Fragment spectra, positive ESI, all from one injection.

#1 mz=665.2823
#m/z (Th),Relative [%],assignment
140.0700,31,C7H10NO2+
174.0550,14,C10H8NO2+
204.0637,34,C11H10NO3+
271.0603,11,
285.1227,19,C16H17N2O3+
303.1335,31,C16H19N2O4+
313.1186,43,C17H17N2O4+
345.1438,22,C18H21N2O5+
416.1572,18,C24H22N3O4+
474.1645,93,
475.1714,67,
476.1791,37,C26H26N3O6+
615.2437,100,C33H35N4O8+ (loss of CH6O2)
616.2492,46,
Result: Ion C34H41N4O10+, likely [M+H]+ of C34H40N4O10; structure open. Class: Tetrapyrroles and derivatives. (p = 0.93). RT 3.7 min.

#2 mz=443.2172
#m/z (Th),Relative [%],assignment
117.0325,4,C8H5O+
137.0595,6,C8H9O2+
145.0277,39,C9H5O2+
146.0311,5,
177.0541,100,C10H9O3+
178.0569,12,
250.1432,14,C14H20NO3+
267.1699,15,C14H23N2O3+
Result: Ion formula C24H31N2O6+; adduct and structure open. Class: Cinnamic acids and derivatives. (p = 0.95). RT 3.9 min.

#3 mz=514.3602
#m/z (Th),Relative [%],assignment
72.0802,29,C4H10N+
86.0956,38,C5H12N+
143.1175,87,C7H15N2O+
144.1201,8,
171.1118,100,C8H15N2O2+
172.1151,10,
185.1635,39,C10H21N2O+
213.1600,19,C11H21N2O2+
225.1591,19,C12H21N2O2+
245.1850,38,C12H25N2O3+
246.1893,7,
270.1801,83,C13H24N3O3+
271.1817,15,
383.2622,8,C19H35N4O4+
Result: Ion C25H48N5O6+, likely [M+H]+ of C25H47N5O6; structure open. (p = 0.98). RT 3.9 min.

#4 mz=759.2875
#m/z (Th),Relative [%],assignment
162.0551,7,C9H8NO2+
190.0468,6,
208.0615,5,
297.1238,38,C17H17N2O3+
298.1222,8,
473.1503,5,
523.2354,5,
583.2544,100,C33H35N4O6+
584.2577,45,
585.2630,11,
625.2665,6,
741.2830,6,
742.2798,4,
759.2842,34,C39H43N4O12+ precursor
Result: Ion C39H43N4O12+, likely [M+H]+ of C39H42N4O12; structure open. Class: Tetrapyrroles and derivatives. (p = 0.94). RT 4.8 min.

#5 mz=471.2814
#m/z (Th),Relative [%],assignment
69.0686,6,C5H9+
86.0961,100,C5H12N+
87.1003,6,
110.0732,13,
116.0705,33,C5H10NO2+
130.0496,7,C5H8NO3+
159.0918,8,C10H11N2+
183.1493,6,C10H19N2O+
197.1270,15,C10H17N2O2+
225.1227,65,C11H17N2O3+
226.1224,6,C15H16NO+
229.1525,12,C11H21N2O3+
243.1322,40,C11H19N2O4+
299.0551,34,
Result: Ion C22H39N4O7+, likely [M+H]+ of C22H38N4O7; structure open. (p = 0.95). RT 3.7 min.

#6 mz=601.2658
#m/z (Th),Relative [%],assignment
142.9369,5,
285.1229,14,C16H17N2O3+
299.1389,100,C17H19N2O3+
300.1443,28,
301.1516,4,C17H21N2O3+
303.1321,6,C16H19N2O4+
Result: Ion C33H37N4O7+, likely [M+H]+ of C33H36N4O7; structure open. Class: Tetrapyrroles and derivatives. (p = 0.93). RT 5.1 min.

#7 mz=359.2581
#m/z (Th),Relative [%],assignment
147.1154,13,C11H15+
159.1156,19,C12H15+
171.1164,30,C13H15+
173.1317,13,C13H17+
185.1325,14,C14H17+
199.1474,20,C15H19+
213.1262,15,C15H17O+
213.1635,15,C16H21+
231.1387,20,
239.1781,13,C18H23+
254.2018,15,C19H26+•
281.2257,22,C21H29+ (loss of C2H6O3)
341.2474,100,C23H33O2+ (loss of H2O)
342.2497,15,
Result: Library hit: CC(CC(=O)O)C1CCC2C3C(O)CC4CC(O)CCC4(C)C3CC(O)C12C; C23H38O5; [M+H-2H2O]+. RT 4.8 min.

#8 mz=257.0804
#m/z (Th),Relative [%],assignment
95.0491,74,C6H7O+ (piece *c1ccc(O)cc1)
107.0484,63,C7H7O+
121.0287,12,C7H5O2+
121.0649,13,C8H9O+
123.0432,100,C7H7O2+
135.0430,28,C8H7O2+
137.0231,35,C7H5O3+
163.0372,48,C9H7O3+ (piece *C1COc2cc(O)ccc2C1=O)
199.0758,12,C13H11O2+ (loss of C2H2O2)
205.0477,13,
229.0490,43,
229.0851,10,C14H13O3+ (loss of CO)
244.0691,9,
257.0815,10,C15H13O4+ precursor
Result: Level 2: Dihydrodaidzein | C15H12O4 | [M+H]+ | O=C1c2ccc(O)cc2OCC1c1ccc(O)cc1. (Phenylpropanoids and polyketides > Isoflavonoids). RT 3.8 min.

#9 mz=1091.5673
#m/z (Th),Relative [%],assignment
129.0540,9,C6H9O3+
141.0179,12,C6H5O4+
147.0641,13,C6H11O4+
163.0598,9,C6H11O5+
381.3160,10,C27H41O+
421.3467,75,C30H45O+
422.3491,24,
423.3604,12,C30H47O+
439.3570,100,C30H47O2+
440.3606,34,
457.3690,20,
458.3704,10,
571.3987,11,
615.3895,13,
Result: Ion C53H87O23+, likely [M+H]+ of C53H86O23; structure open. (p = 0.98). RT 4.1 min.
Possible structures for C53H86O23 [M+H]+ (probability): Kudzusaponin SA3, CC1OC(OC2C(OC3C(OC4CCC5(C)C(CCC6(C)C5CC=C5C7CC(C)(C)C(O)C(OC8OCC(O)C(O)C8O)C7(C)CCC56C)C4(C)CO)OC(C(=O)O)C(O)C3O)OC(CO)C(O)C2O)C(O)C(O)C1O: 16%; something else: 84%

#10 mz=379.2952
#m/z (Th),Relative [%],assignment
147.0806,38,C10H11O+
151.0750,29,C9H11O2+
161.0963,25,C11H13O+
163.0747,39,C10H11O2+
175.0743,39,C11H11O2+
175.1116,22,C12H15O+
185.0941,17,C13H13O+
245.1902,34,C17H25O+
255.1732,31,
273.1828,33,
344.2581,99,C22H34NO2+ (loss of H2O + NH3)
345.2603,30,
361.2838,100,C22H37N2O2+ (loss of H2O)
362.2846,20,
Result: Ion formula probably C22H39N2O3+. (p = 0.54). RT 4.8 min.

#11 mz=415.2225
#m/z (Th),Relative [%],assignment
72.0807,14,C4H10N+
107.0489,33,C7H7O+
108.0500,6,
137.0598,72,C8H9O2+
149.0579,16,C9H9O2+
159.0914,8,C10H11N2+
179.0693,18,C10H11O3+
220.1330,100,C13H18NO2+
221.1365,14,
237.1589,46,C13H21N2O2+
250.1431,76,C14H20NO3+
251.1488,12,
267.1688,52,C14H23N2O3+
268.1732,6,
Result: Ion C23H31N2O5+, likely [M+H]+ of C23H30N2O5; structure open. Class: Phenols. (p = 0.97). RT 3.6 min.
Possible structures for C23H30N2O5 [M+H]+ (probability): COc1cc(CCC(=O)NCCCCNC(=O)CCc2ccc(O)cc2)ccc1O (in silico): 20%; something else: 80%

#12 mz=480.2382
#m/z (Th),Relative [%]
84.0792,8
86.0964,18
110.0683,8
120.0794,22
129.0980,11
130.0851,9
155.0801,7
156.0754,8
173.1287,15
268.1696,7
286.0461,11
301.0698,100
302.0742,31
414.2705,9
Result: Not annotated. RT 3.7 min.

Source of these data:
Organism or sample type: Mus musculus
MS platform: maXis
Sample metadata: treatment: Salmonella infection; time: day 15; material: feces; extract: 50% methanol; health: unhealthy (Salmonella infected); method: C18 reverse phase, positive ESI, Bruker maXis Impact; sex: female
Study: SEED - Mouse Fecal Samples
Accession: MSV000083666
